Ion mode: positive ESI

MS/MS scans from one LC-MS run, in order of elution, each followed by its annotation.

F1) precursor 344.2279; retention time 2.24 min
[78.922, 3%] [86.096, 3%] [89.060, 100%][C4H9O2+ (piece *CCOCCO)] [105.034, 4%] [111.957, 3%] [133.086, 67%][C6H13O3+ (piece *CCOCCOCCO)] [135.041, 3%] [177.112, 14%][C8H17O4+ (piece *CCOCCOCCOCCO)] [204.934, 4%] [232.929, 5%] [283.177, 4%] [327.203, 25%]
-> Best structure, with high confidence: heptaethylene glycol, OCCOCCOCCOCCOCCOCCOCCO (C14H30O8, [M+NH4]+). Likely class: Organooxygen compounds.
Candidates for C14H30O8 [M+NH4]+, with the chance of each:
  heptaethylene glycol, OCCOCCOCCOCCOCCOCCOCCO: 0.95
  something else: 0.05

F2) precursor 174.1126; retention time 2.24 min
[69.070, 4%][C5H9+] [72.081, 5%][C4H10N+] [84.960, 6%] [86.097, 100%][C5H12N+ loss of C3H4O3] [87.044, 5%][C4H7O2+ loss of C4H9NO] [122.019, 13%] [128.107, 45%][C7H14NO+ loss of CH2O2] [130.040, 11%] [132.004, 5%] [132.102, 19%][C6H14NO2+ loss of C2H2O] [146.060, 4%] [150.014, 20%] [151.018, 6%] [151.938, 10%]
-> Ion C8H16NO3+, likely [M+H]+ of C8H15NO3; structure open.
Candidates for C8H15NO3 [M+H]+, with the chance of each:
  N-acetyl-l-leucine, CC(=O)NC(CC(C)C)C(=O)O: 0.19
  N-Acetyl-allo-isoleucine, CCC(C)C(NC(C)=O)C(=O)O: 0.12
  N-acetyl-d-norleucine, CCCCC(NC(C)=O)C(=O)O: 0.10
  something else: 0.59

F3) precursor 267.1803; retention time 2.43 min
[57.034, 20%][C3H5O+] [59.050, 100%][C3H7O+] [73.029, 3%] [75.044, 15%][C3H7O2+] [81.070, 3%] [83.012, 3%] [89.060, 11%][C4H9O2+] [115.075, 3%] [117.091, 14%][C6H13O2+] [133.086, 7%][C6H13O3+] [192.910, 3%] [209.079, 3%] [220.906, 3%] [244.886, 3%]
-> Ion C12H27O6+, likely [M+H]+ of C12H26O6; structure open.
Candidates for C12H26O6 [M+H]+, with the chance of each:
  3-[2-[2-(2-hydroxypropoxy)propoxy]propoxy]propane-1,2-diol, CC(O)COC(C)COC(C)COCC(O)CO: 0.16
  CC(CO)OCC(C)OCC(C)OCC(O)CO: 0.12
  OCCCOCCCOCCCOCC(O)CO (in silico): 0.07
  CC(O)COC(CO)COC(C)COC(C)CO (in silico): 0.03
  something else: 0.62

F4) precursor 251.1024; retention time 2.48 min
[60.045, 12%][C2H6NO+] [70.029, 15%][C3H4NO+] [88.039, 50%][C3H6NO2+] [94.065, 52%][C6H8N+ (piece *c1ccccc1N)] [120.044, 13%][C7H6NO+ (piece *C(=O)c1ccccc1N)] [130.050, 24%][C5H8NO3+ (piece *CC(NC(C)=O)C(=O)O)] [146.060, 100%][C9H8NO+] [147.064, 5%] [150.055, 11%][C8H8NO2+] [158.045, 33%][C6H8NO4+ (piece *C(=O)CC(NC(C)=O)C(=O)O)] [163.087, 6%][C9H11N2O+ loss of C3H4O3] [174.055, 66%][C10H8NO2+ loss of C2H7NO2] [192.065, 28%][C10H10NO3+ (piece *C(CC(=O)c1ccccc1N)C(=O)O)] [233.092, 6%][C12H13N2O3+ loss of H2O]
-> Level 2: C12H14N2O4 | [M+H]+ | CC(=O)NC(CC(=O)c1ccccc1N)C(=O)O

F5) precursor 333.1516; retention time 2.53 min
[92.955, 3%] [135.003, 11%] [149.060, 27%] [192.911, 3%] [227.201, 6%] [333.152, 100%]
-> Unknown.

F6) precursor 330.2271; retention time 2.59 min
[76.076, 10%][C3H10NO+] [81.070, 9%][C6H9+] [84.081, 7%][C5H10N+] [115.039, 6%][C5H7O3+] [116.107, 100%][C6H14NO+] [117.111, 3%] [123.117, 28%][C9H15+] [142.123, 4%] [330.227, 45%][C17H32NO5+ (precursor)]
-> Ion C17H32NO5+, likely [M+H]+ of C17H31NO5; structure open. Likely class: Fatty Acyls.
Candidates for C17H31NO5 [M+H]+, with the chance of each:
  COCCN1C(C)(C)CC(OC(=O)CCCC(=O)O)CC1(C)C (in silico): 0.09
  COCCN1C(C)(C)CC(OC(=O)CCC(=O)OC)CC1(C)C (in silico): 0.06
  something else: 0.85

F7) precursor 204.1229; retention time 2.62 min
[60.045, 97%][C2H6NO+] [84.960, 7%] [85.029, 16%][C4H5O2+] [86.096, 100%][C5H12N+] [127.039, 6%][C6H7O3+ loss of C3H11NO] [128.951, 5%] [132.102, 5%][C6H14NO2+ loss of C3H4O2] [139.982, 38%] [146.060, 5%] [146.961, 4%] [158.118, 96%][C8H16NO2+ loss of CH2O2] [163.003, 14%] [163.941, 11%] [188.071, 13%]
-> Ion formula C9H18NO4+; adduct and structure open.

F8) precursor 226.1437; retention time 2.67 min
[67.055, 12%][C5H7+] [76.039, 41%][C2H6NO2+] [81.070, 13%][C6H9+] [84.960, 22%] [90.977, 15%] [109.101, 100%][C8H13+] [121.101, 30%][C9H13+] [123.117, 33%][C9H15+] [151.112, 18%][C10H15O+ loss of C2H5NO2] [162.007, 28%] [163.003, 13%] [180.138, 18%][C11H18NO+ loss of CH2O2] [184.969, 15%] [226.143, 21%][C12H20NO3+ (precursor)]
-> Ion formula C12H20NO3+; adduct and structure open. Likely class: Carboxylic acids and derivatives.

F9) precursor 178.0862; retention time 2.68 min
[58.066, 2%] [119.049, 5%][C8H7O+ loss of C2H5NO] [132.081, 100%][C9H10N+ loss of CH2O2] [133.084, 5%] [178.086, 13%][C10H12NO2+ (precursor)]
-> Ion C10H12NO2+, likely [M+H]+ of C10H11NO2; structure open.
Candidates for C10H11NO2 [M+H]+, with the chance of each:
  1,2,3,4-Tetrahydroisoquinoline-3-carboxylic acid, O=C(O)C1Cc2ccccc2CN1: 0.12
  O=C(O)C1NCCc2ccccc21: 0.03
  something else: 0.85

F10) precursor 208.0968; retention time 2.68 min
[84.960, 28%] [102.970, 7%] [120.081, 100%][C8H10N+ phenylalanine immonium] [120.981, 3%] [121.084, 4%] [125.986, 4%] [143.997, 12%] [149.060, 4%][C9H9O2+ (piece *C(Cc1ccccc1)C(=O)O)] [162.091, 10%][C10H12NO+ loss of CH2O2] [166.086, 24%][C9H12NO2+ loss of C2H2O] [184.969, 3%]
-> Neutral formula C11H13NO3 ([M+H]+); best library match N-acetylphenylalanine, SMILES C(c1ccccc1)C(NC(C)=O)C(=O)O. Isomers are not excluded.

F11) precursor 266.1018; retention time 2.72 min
[67.989, 3%] [69.034, 6%][C4H5O+] [72.081, 100%][C4H10N+] [85.887, 3%] [93.070, 5%][C7H9+] [118.086, 49%][C5H12NO2+] [121.065, 13%][C8H9O+] [143.037, 4%] [148.039, 6%][C8H6NO2+] [149.023, 97%][C8H5O3+] [160.039, 5%][C9H6NO2+] [202.086, 44%][C12H12NO2+ loss of CH2O2 + H2O] [220.907, 4%] [223.970, 5%]
-> Ion C13H16NO5+, likely [M+H]+ of C13H15NO5; structure open.
Candidates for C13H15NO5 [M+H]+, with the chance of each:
  2-(1-carboxybutylcarbamoyl)benzoic acid, CCCC(NC(=O)c1ccccc1C(=O)O)C(=O)O: 0.18
  2-[(1-carboxy-2-methylpropyl)carbamoyl]benzoic acid, CC(C)C(NC(=O)c1ccccc1C(=O)O)C(=O)O: 0.10
  something else: 0.72

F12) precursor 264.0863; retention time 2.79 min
[70.065, 100%][C4H8N+] [81.070, 7%][C6H9+] [84.960, 7%] [102.091, 26%] [116.071, 87%][C5H10NO2+] [123.117, 8%] [135.003, 45%] [149.023, 89%][C8H5O3+] [158.996, 9%] [193.138, 6%] [202.108, 20%] [240.910, 6%] [241.056, 24%] [246.077, 35%][C13H12NO4+ loss of H2O]
-> Ion C13H14NO5+, likely [M+H]+ of C13H13NO5; structure open. Likely class: Carboxylic acids and derivatives.
Candidates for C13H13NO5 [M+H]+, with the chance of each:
  O=C(O)c1ccccc1C(=O)N1CCCC1C(=O)O (in silico): 0.22
  something else: 0.78

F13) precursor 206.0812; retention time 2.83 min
[118.065, 84%][C8H8N+ (piece *c1c[nH]c2ccccc12)] [119.068, 3%] [130.065, 66%][C9H8N+ indolylmethyl (quinolinium)] [131.074, 4%] [132.081, 19%][C9H10N+ (piece *Cc1c[nH]c2ccccc12)] [144.081, 15%][C10H10N+ loss of CH2O3] [146.060, 68%][C9H8NO+ loss of C2H4O2] [147.064, 2%] [160.076, 97%][C10H10NO+ loss of CH2O2] [161.079, 5%] [170.060, 36%][C11H8NO+ loss of 2 H2O] [188.071, 100%][C11H10NO2+ loss of H2O] [189.074, 5%] [206.081, 52%][C11H12NO3+ (precursor)]
-> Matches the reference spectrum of Indolelactic acid. Formula C11H11NO3, ion [M+H]+, structure O=C(O)C(O)Cc1c[nH]c2ccccc12.

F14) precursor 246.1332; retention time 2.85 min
[71.086, 18%] [84.045, 30%][C4H6NO+] [99.080, 14%][C6H11O+ (piece *C(=O)CCCCC)] [102.055, 24%][C4H8NO2+] [111.042, 3%] [130.050, 100%][C5H8NO3+] [148.060, 76%][C5H10NO4+ (piece *NC(CCC(=O)O)C(=O)O)] [148.829, 3%] [246.136, 4%][C11H20NO5+ (precursor)]
-> Neutral formula C11H19NO5 ([M+H]+); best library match Glu-C6:0, SMILES CCCCCC(=O)NC(CCC(=O)O)C(=O)O.

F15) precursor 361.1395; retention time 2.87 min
[72.081, 7%][C4H10N+] [86.096, 10%][C5H12N+] [200.094, 9%] [201.123, 18%] [227.119, 14%][C14H15N2O+] [255.112, 49%][C15H15N2O2+] [273.123, 100%][C15H17N2O3+ loss of C3H4O3] [283.107, 43%][C16H15N2O3+ loss of C2H6O3] [293.000, 10%] [301.118, 54%][C16H17N2O4+ loss of C2H4O2] [315.133, 10%][C17H19N2O4+ loss of CH2O2] [333.144, 18%][C17H21N2O5+ loss of CO] [343.128, 16%][C18H19N2O5+ loss of H2O] [361.140, 37%][C18H21N2O6+ (precursor)]
-> Ion C18H21N2O6+, likely [M+H]+ of C18H20N2O6; structure open.
Candidates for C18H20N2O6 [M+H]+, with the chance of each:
  CC1=C(CCC(=O)O)C(=Cc2[nH]c(C=O)c(C)c2CCC(=O)O)NC1=O (in silico): 0.09
  Cc1c(-c2[nH]c(C=O)c(CCC(=O)O)c2C)[nH]c(C=O)c1CCC(=O)O (in silico): 0.03
  Cc1c(C=O)[nH]c(-c2[nH]c(C=O)c(C)c2CCC(=O)O)c1CCC(=O)O (in silico): 0.03
  something else: 0.85

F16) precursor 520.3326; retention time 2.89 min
[87.044, 9%][C4H7O2+] [89.060, 100%][C4H9O2+ (piece *CCOCCO)] [90.063, 2%] [107.070, 2%] [131.070, 3%][C6H11O3+] [133.086, 64%][C6H13O3+ (piece *CCOCCOCCO)] [177.112, 18%][C8H17O4+ (piece *CCOCCOCCOCCO)] [221.139, 3%][C10H21O5+ (piece *CCOCCOCCOCCOCCO)] [447.346, 3%] [503.307, 6%][C22H47O12+ loss of NH3]
-> undecaethylene glycol, C22H46O12, [M+NH4]+, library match (level 2). SMILES OCCOCCOCCOCCOCCOCCOCCOCCOCCOCCOCCO

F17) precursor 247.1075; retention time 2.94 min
[130.065, 34%][C9H8N+ indolylmethyl (quinolinium)] [132.081, 10%][C9H10N+ (piece *Cc1c[nH]c2ccccc12)] [146.060, 26%][C9H8NO+] [159.092, 94%][C10H11N2+ tryptophan immonium] [160.095, 5%] [170.060, 12%][C11H8NO+ loss of C2H7NO2] [184.076, 4%][C12H10NO+ loss of CH5NO2] [187.087, 14%][C11H11N2O+ loss of C2H4O2] [188.071, 100%][C11H10NO2+ (piece *C(Cc1c[nH]c2ccccc12)C(=O)O)] [189.074, 7%] [201.102, 69%][C12H13N2O+ loss of CH2O2] [202.106, 5%] [205.097, 17%][C11H13N2O2+ loss of C2H2O] [229.097, 7%][C13H13N2O2+ loss of H2O]
-> N-Acetyltryptophan, C13H14N2O3, [M+H]+, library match (level 2). SMILES CC(=O)NC(Cc1c[nH]c2ccccc12)C(=O)O. Class: Carboxylic acids and derivatives.

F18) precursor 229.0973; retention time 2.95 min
[69.070, 4%] [81.070, 3%] [90.999, 3%] [130.065, 7%][C9H8N+ indolylmethyl (quinolinium)] [132.081, 6%][C9H10N+ (piece *Cc1c[nH]c2ccccc12)] [159.092, 100%][C10H11N2+ tryptophan immonium] [160.075, 4%][C10H10NO+ loss of C3H3NO] [169.076, 15%][C11H9N2+ loss of C2H4O2] [170.060, 25%][C11H8NO+ loss of C2H5NO] [181.950, 4%] [183.091, 8%][C12H11N2+ loss of CH2O2] [187.086, 61%][C11H11N2O+ loss of C2H2O] [201.102, 72%][C12H13N2O+ loss of CO] [229.100, 16%][C13H13N2O2+ (precursor)]
-> [M+H-H2O]+ of N-Acetyltryptophan (C13H14N2O3); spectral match. CC(=O)NC(Cc1c[nH]c2ccccc12)C(=O)O

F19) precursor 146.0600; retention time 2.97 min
[84.960, 5%] [91.054, 5%][C7H7+ loss of C2HNO] [97.008, 4%] [99.044, 5%] [118.065, 100%][C8H8N+ loss of CO] [119.069, 4%] [121.966, 8%] [122.019, 47%] [123.023, 2%] [123.964, 10%] [124.015, 9%] [146.060, 38%][C9H8NO+ (precursor)]
-> Ion formula C9H8NO+; adduct and structure open. Likely class: Indoles and derivatives.

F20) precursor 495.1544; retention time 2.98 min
[76.022, 48%][C2H6NS+] [84.045, 5%][C4H6NO+] [104.924, 5%] [106.881, 5%] [130.050, 5%][C5H8NO3+] [160.076, 8%][C10H10NO+] [162.021, 57%][C5H8NO3S+] [179.049, 90%] [188.070, 100%][C11H10NO2+] [233.059, 31%] [308.090, 58%][C10H18N3O6S+]
-> Ion C21H27N4O8S+, likely [M+H]+ of C21H26N4O8S; structure open. Likely class: Carboxylic acids and derivatives.

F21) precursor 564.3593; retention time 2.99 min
[73.065, 2%][C4H9O+] [87.044, 11%][C4H7O2+] [89.060, 100%][C4H9O2+ (piece *CCOCCO)] [107.070, 2%] [117.091, 2%][C6H13O2+] [131.070, 4%][C6H11O3+] [133.086, 64%][C6H13O3+ (piece *CCOCCOCCO)] [175.097, 2%][C8H15O4+] [177.112, 19%][C8H17O4+ (piece *CCOCCOCCOCCO)] [221.138, 2%][C10H21O5+ (piece *CCOCCOCCOCCOCCO)] [447.346, 3%] [547.330, 4%][C24H51O13+ loss of NH3]
-> [M+NH4]+, C24H50O13, OCCOCCOCCOCCOCCOCCOCCOCCOCCOCCOCCOCCO, dodecaethylene glycol [level 2]

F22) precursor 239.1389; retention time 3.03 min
[84.081, 8%][C5H10N+] [89.060, 21%] [130.086, 6%][C6H12NO2+] [133.086, 12%] [134.096, 100%][C9H12N+] [135.100, 3%] [179.071, 3%] [197.129, 29%][C10H17N2O2+ loss of C2H2O] [239.140, 12%][C12H19N2O3+ (precursor)]
-> Best ion formula, uncertain: C12H19N2O3+. Likely class: Carboxylic acids and derivatives.
Candidates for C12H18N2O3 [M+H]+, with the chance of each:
  CC(=O)NC(CCCCn1cccc1)C(=O)O (in silico): 0.17
  something else: 0.83

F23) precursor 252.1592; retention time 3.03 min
[59.050, 29%][C3H7O+] [70.065, 11%][C4H8N+] [116.071, 10%][C5H10NO2+] [136.007, 2%] [183.016, 3%] [189.091, 3%][C12H13O2+ loss of C2H9NO] [206.154, 55%][C13H20NO+ loss of CH2O2] [210.951, 3%] [218.931, 2%] [228.915, 3%] [233.081, 3%] [234.085, 4%] [234.149, 59%][C14H20NO2+ loss of H2O] [252.159, 100%][C14H22NO3+ (precursor)]
-> Ion C14H22NO3+, likely [M+H]+ of C14H21NO3; structure open.
Candidates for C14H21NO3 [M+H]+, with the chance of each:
  CC(C)CC(NCCc1ccc(O)cc1)C(=O)O: 0.10
  8-(5-hydroxy-6-methyl-2-pyridinyl)octanoic acid, Cc1nc(CCCCCCCC(=O)O)ccc1O: 0.06
  2-[(2-hydroxy-2-phenylethyl)amino]-4-methylpentanoic acid, CC(C)CC(NCC(O)c1ccccc1)C(=O)O: 0.05
  something else: 0.79

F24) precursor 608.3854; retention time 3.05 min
[73.065, 2%][C4H9O+] [87.044, 12%][C4H7O2+] [89.060, 100%][C4H9O2+] [90.063, 2%] [107.070, 3%] [131.070, 4%] [133.086, 61%][C6H13O3+] [177.112, 16%][C8H17O4+] [447.348, 2%]
-> [M+NH4]+ of C26H54O14. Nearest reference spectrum HO-PEG13-OH, OCCOCCOCCOCCOCCOCCOCCOCCOCCOCCOCCOCCOCCO; the fit is partial, so an isomer is as likely.

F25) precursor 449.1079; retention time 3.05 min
[107.049, 12%][C7H7O+] [123.044, 23%][C7H7O2+] [151.039, 11%][C8H7O3+] [153.019, 2%] [179.034, 17%][C9H7O4+] [227.070, 3%] [255.065, 11%][C15H11O4+] [271.061, 3%] [272.064, 4%] [273.075, 100%][C15H13O5+] [274.079, 8%] [447.347, 3%]
-> Ion formula C21H21O11+; adduct and structure open.

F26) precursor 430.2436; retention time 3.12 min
[81.070, 9%][C6H9+] [84.081, 7%][C5H10N+] [99.044, 5%][C5H7O2+] [102.091, 8%][C5H12NO+] [115.039, 13%][C5H7O3+] [123.117, 26%][C9H15+] [159.065, 26%][C7H11O4+] [176.092, 4%][C7H14NO4+] [216.123, 100%][C10H18NO4+] [217.127, 6%] [242.139, 4%][C12H20NO4+] [430.244, 26%][C21H36NO8+ (precursor)]
-> Ion formula C21H36NO8+; adduct and structure open. Likely class: Carboxylic acids and derivatives.

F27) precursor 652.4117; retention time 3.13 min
[73.065, 2%][C4H9O+] [87.044, 14%][C4H7O2+] [89.060, 100%][C4H9O2+] [90.063, 2%] [107.070, 2%] [131.070, 4%][C6H11O3+] [133.086, 56%][C6H13O3+] [134.089, 3%] [175.097, 3%][C8H15O4+] [177.112, 17%][C8H17O4+] [221.138, 3%][C10H21O5+] [447.348, 2%]
-> C28H58O15, [M+NH4]+: HO-PEG14-OH or an isomer (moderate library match). OCCOCCOCCOCCOCCOCCOCCOCCOCCOCCOCCOCCOCCOCCO

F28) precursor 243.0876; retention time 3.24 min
[95.085, 1%] [102.091, 1%] [123.044, 1%][C7H7O2+] [133.065, 3%][C9H9O+] [172.087, 17%][C10H10N3+ loss of C2HNO2] [190.936, 1%] [197.012, 3%] [198.066, 2%][C11H8N3O+ loss of CH3NO] [200.082, 3%][C11H10N3O+ loss of HNCO] [200.131, 1%] [215.023, 1%] [216.077, 14%][C11H10N3O2+ loss of HCN] [243.088, 100%][C12H11N4O2+ (precursor)]
-> Best structure, with high confidence: lumichrome, Cc1cc2nc3[nH]c(=O)[nH]c(=O)c3nc2cc1C (C12H10N4O2, [M+H]+). Likely class: Pteridines and derivatives.
Candidates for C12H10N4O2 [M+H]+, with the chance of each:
  lumichrome, Cc1cc2nc3[nH]c(=O)[nH]c(=O)c3nc2cc1C: 0.91
  something else: 0.09

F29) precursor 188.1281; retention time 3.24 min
[67.055, 5%][C5H7+] [69.070, 5%][C5H9+] [76.040, 69%][C2H6NO2+] [84.960, 4%] [85.101, 9%][C6H13+] [88.022, 3%] [88.953, 5%] [95.086, 100%][C7H11+ loss of C2H7NO3] [96.089, 5%] [97.101, 4%][C7H13+ loss of C2H5NO3] [100.112, 5%][C6H14N+ loss of C3H4O3] [113.096, 9%][C7H13O+ loss of C2H5NO2] [125.096, 5%][C8H13O+ loss of CH5NO2] [160.076, 18%]
-> Ion C9H18NO3+, likely [M+H]+ of C9H17NO3; structure open. Likely class: Carboxylic acids and derivatives.
Candidates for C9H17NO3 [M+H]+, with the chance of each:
  N-Heptanoylglycine, CCCCCCC(=O)NCC(=O)O: 0.47
  4-methylhexanoylglycine, CCC(C)CCC(=O)NCC(=O)O: 0.14
  CC(C)CCCC(=O)NCC(=O)O (in silico): 0.04
  something else: 0.35

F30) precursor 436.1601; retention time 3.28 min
[85.029, 17%][C4H5O2+] [107.049, 60%][C7H7O+] [113.023, 8%][C5H5O3+] [123.044, 93%][C7H7O2+] [131.034, 8%][C5H7O4+] [133.065, 36%][C9H9O+] [141.018, 20%][C6H5O4+] [147.044, 11%][C9H7O2+] [159.029, 10%][C6H7O5+] [165.055, 6%][C9H9O3+] [243.101, 100%][C15H15O3+] [244.105, 11%] [267.102, 7%][C17H15O3+] [308.104, 21%][C19H16O4+•]
-> Ion C21H26NO9+, likely [M+NH4]+ of C21H22O9; structure open. Likely class: Isoflavonoids.
Candidates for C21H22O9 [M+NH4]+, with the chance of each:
  Equol 7-O-glucuronide, O=C(O)C1OC(Oc2ccc3c(c2)OCC(c2ccc(O)cc2)C3)C(O)C(O)C1O: 0.27
  Equol 4'-O-glucuronide, O=C(O)C1OC(Oc2ccc(C3COc4cc(O)ccc4C3)cc2)C(O)C(O)C1O: 0.09
  something else: 0.64
